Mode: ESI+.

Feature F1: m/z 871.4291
strong (>30%): 871.4260 [precursor] 759.3710 853.4149 [C39H61N6O15+ loss of H2O] 587.2927 569.2757 173.0927 [C7H13N2O3+] 285.1450
medium (5-30%): 475.2385 760.3896 840.2969 806.8726 385.1438 191.0998 267.1346 681.3223 759.9045 569.9730 587.4911
Interpretation: Likely formula C39H62N6O16 ([M+H]+, ion C39H63N6O16+). It comes off at 220 s.
Candidates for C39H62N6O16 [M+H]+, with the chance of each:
- CC(=O)NC(CCCN(O)C(=O)C=C(C)CCOC(=O)C(CCCN(O)C(=O)C=C(C)CCOC(=O)C(CCCN(O)C(=O)C=C(C)CCO)NC(C)=O)NC(C)=O)C(=O)O (in silico), p=22%
- none of these, p=78%

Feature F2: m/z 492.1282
strong (>30%): 136.0759
medium (5-30%): 329.0658 431.0469 342.1003 137.0776 119.0503 [C5H8FO2+] 446.1300
weak (<5%): 170.0558 151.0407 218.0781
Interpretation: Ion C18H20FN9O5P+; neutral C18H19FN9O5P, RDBE 14; structure open. It comes off at 224 s.

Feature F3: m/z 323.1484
strong (>30%): 323.1490 [precursor] 287.1276 [C17H19O4+ loss of 2 H2O]
medium (5-30%): 305.1381 [C17H21O5+ loss of H2O] 269.1167 [C17H17O3+ loss of 3 H2O]
weak (<5%): 193.0492 [C10H9O4+]
Interpretation: Likely formula C17H22O6 ([M+H]+, ion C17H23O6+). It comes off at 232 s.

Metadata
Source: Penicillium atrosanguineum
Instrument: 6545 Q-TOF LC/MS
Preparation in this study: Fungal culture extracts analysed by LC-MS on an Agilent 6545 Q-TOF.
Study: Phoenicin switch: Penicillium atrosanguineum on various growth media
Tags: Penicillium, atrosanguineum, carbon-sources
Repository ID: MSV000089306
